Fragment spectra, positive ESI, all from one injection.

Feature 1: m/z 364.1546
• 83.0500 = 0.201 <C5H7O+>
• 105.0705 = 0.044 <C8H9+>
• 139.0756 = 0.038
• 165.0912 = 0.098 <C10H13O2+ (loss of C12H9NO2)>
• 181.0861 = 0.031
• 263.1067 = 1.000 <C18H15O2+ (loss of C4H7NO2)>
• 264.1102 = 0.194
• 278.1540 = 0.038
• 288.1386 = 0.092 <C20H18NO+ (loss of C2H4O3)>
• 290.1543 = 0.036
• 306.1492 = 0.421 <C20H20NO2+ (loss of C2H2O2)>
• 316.1338 = 0.031
• 318.1496 = 0.050 <C21H20NO2+ (loss of CH2O2)>
• 334.1440 = 0.344 <C21H20NO3+ (loss of CH2O)>
• 336.1586 = 0.054
• 364.1535 = 0.054 <C22H22NO4+ (precursor)>
Result: Tentative composition C22H22NO4+. tR 9.7 min.

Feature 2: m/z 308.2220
• 69.0708 = 0.040
• 71.0865 = 0.112 <C5H11+>
• 73.0658 = 0.036
• 86.0972 = 1.000 <C5H12N+>
• 87.1005 = 0.054
• 101.0241 = 0.051 <C4H5O3+>
• 101.0605 = 0.186 <C5H9O2+>
• 105.0705 = 0.254 <C8H9+>
• 106.0739 = 0.149
• 107.0772 = 0.031
• 128.1075 = 0.037
• 132.1024 = 0.106 <C6H14NO2+ (loss of C12H16O)>
• 135.0810 = 0.032
• 135.1173 = 0.050 <C10H15+ (loss of C8H15NO3)>
• 149.1327 = 0.065 <C11H17+ (loss of C7H13NO3)>
• 153.1275 = 0.031
• 173.0965 = 0.032
• 205.0501 = 0.036
• 262.2168 = 0.059 <C17H28NO+ (loss of CH2O2)>
• 271.1538 = 0.063
• 272.1577 = 0.052
• 280.2273 = 0.190 <C17H30NO2+ (loss of CO)>
• 281.2305 = 0.046
Result: Composition C18H30NO3+; not identified further. Class: Carboxylic acids and derivatives. tR 9.7 min.

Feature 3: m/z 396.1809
• 105.0706 = 0.036
• 170.0450 = 0.051 <C7H8NO4+>
• 183.1179 = 0.040 <C14H15+>
• 185.1332 = 0.052 <C14H17+>
• 211.1120 = 0.064 <C15H15O+ (loss of C8H11NO4)>
• 213.1281 = 0.032
• 223.1116 = 0.033
• 235.1122 = 0.055 <C17H15O+ (loss of C6H11NO4)>
• 237.1277 = 0.060 <C17H17O+ (loss of C6H9NO4)>
• 239.1064 = 0.045 <C16H15O2+ (loss of C7H11NO3)>
• 243.1382 = 0.033
• 247.1124 = 0.054 <C18H15O+ (loss of C5H11NO4)>
• 253.1225 = 0.032
• 263.1068 = 1.000 <C18H15O2+ (loss of C5H11NO3)>
• 264.1105 = 0.204
• 265.1229 = 0.130 <C18H17O2+ (loss of C5H9NO3)>
• 271.1314 = 0.034
• 273.1277 = 0.044 <C20H17O+ (loss of C3H9NO4)>
• 275.1094 = 0.035
• 275.1440 = 0.055 <C20H19O+ (loss of C3H7NO4)>
• 288.1391 = 0.046 <C20H18NO+ (loss of C3H8O4)>
• 290.1544 = 0.042 <C20H20NO+ (loss of C3H6O4)>
• 300.1404 = 0.047 <C21H18NO+ (loss of C2H8O4)>
• 303.1380 = 0.105 <C21H19O2+ (loss of C2H7NO3)>
• 306.1500 = 0.035
• 308.1638 = 0.059
• 316.1344 = 0.081 <C21H18NO2+ (loss of C2H8O3)>
• 318.1492 = 0.241 <C21H20NO2+ (loss of C2H6O3)>
• 319.1584 = 0.145 <C21H21NO2+•>
• 320.1653 = 0.041 <C21H22NO2+ (loss of C2H4O3)>
• 336.1596 = 0.277 <C21H22NO3+ (loss of C2H4O2)>
• 337.1649 = 0.065
• 346.1438 = 0.083 <C22H20NO3+ (loss of CH6O2)>
• 364.1544 = 0.128 <C22H22NO4+ (loss of CH4O)>
• 378.1698 = 0.055 <C23H24NO4+ (loss of H2O)>
• 396.1797 = 0.094 <C23H26NO5+ (precursor)>
Result: Ion C23H26NO5+, likely [M+H]+ of C23H25NO5; structure open. tR 9.7 min.

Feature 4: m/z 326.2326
• 86.0972 = 1.000 <C5H12N+>
• 87.1005 = 0.049
• 128.1075 = 0.038
• 132.1024 = 0.538 <C6H14NO2+ (loss of C12H18O2)>
• 135.1173 = 0.136 <C10H15+ (loss of C8H17NO4)>
• 149.1328 = 0.056 <C11H17+ (loss of C7H15NO4)>
• 151.1119 = 0.043 <C10H15O+ (loss of C8H17NO3)>
• 177.1279 = 0.031
• 262.2166 = 0.058 <C17H28NO+ (loss of CH2O2 + H2O)>
• 280.2272 = 0.350 <C17H30NO2+ (loss of CH2O2)>
• 281.2307 = 0.070
Result: Composition C18H32NO4+; not identified further. Class: Carboxylic acids and derivatives. tR 9.7 min.

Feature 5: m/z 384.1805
• 151.0392 = 0.170 <C8H7O3+>
• 151.0755 = 0.117 <C9H11O2+>
• 158.0450 = 0.101 <C6H8NO4+>
• 175.0757 = 0.251 <C11H11O2+>
• 185.1329 = 0.587 <C14H17+ (loss of C8H9NO5)>
• 186.1361 = 0.103
• 198.1045 = 0.129 <C14H14O+•>
• 203.0706 = 0.587 <C12H11O3+ (loss of C10H15NO2)>
• 204.0734 = 0.089
• 211.1123 = 0.180 <C15H15O+ (loss of C7H11NO4)>
• 213.1278 = 0.214 <C15H17O+ (loss of C7H9NO4)>
• 231.0654 = 0.127 <C13H11O4+ (loss of C9H15NO)>
• 235.1120 = 0.092 <C17H15O+ (loss of C5H11NO4)>
• 237.1277 = 0.098 <C17H17O+ (loss of C5H9NO4)>
• 239.1067 = 0.182 <C16H15O2+ (loss of C6H11NO3)>
• 245.1327 = 0.247 <C19H17+ (loss of C3H9NO5)>
• 253.1231 = 0.110 <C17H17O2+ (loss of C5H9NO3)>
• 263.1073 = 0.277 <C18H15O2+ (loss of C4H11NO3)>
• 263.1431 = 0.127 <C19H19O+ (loss of C3H7NO4)>
• 264.1103 = 0.077
• 265.1227 = 0.110 <C18H17O2+ (loss of C4H9NO3)>
• 273.1284 = 0.176 <C20H17O+ (loss of C2H9NO4)>
• 275.1316 = 0.088
• 278.1539 = 0.242 <C19H20NO+ (loss of C3H6O4)>
• 288.1384 = 0.407 <C20H18NO+ (loss of C2H8O4)>
• 289.1447 = 0.106
• 290.1536 = 0.096 <C20H20NO+ (loss of C2H6O4)>
• 291.1262 = 0.117 <C19H17NO2+•>
• 296.1639 = 0.087
• 306.1490 = 1.000 <C20H20NO2+ (loss of C2H6O3)>
• 307.1546 = 0.188
• 316.1338 = 0.171 <C21H18NO2+ (loss of CH8O3)>
• 324.1593 = 0.218 <C20H22NO3+ (loss of C2H4O2)>
• 334.1438 = 0.439 <C21H20NO3+ (loss of CH6O2)>
• 335.1487 = 0.106
• 352.1549 = 0.092 <C21H22NO4+ (loss of CH4O)>
Result: Tentative composition C22H26NO5+. tR 9.7 min.

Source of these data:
Species: Fusarium fujikuroi
Mass spectrometer: Q Exactive
Treatment: unconditioned medium control
Medium: low-nitrogen ICI medium (6 mM NH4NO3)
Material: culture extract
Title: Fusarium
Tags: Co-Culture 10% ICI 100% ICI
MassIVE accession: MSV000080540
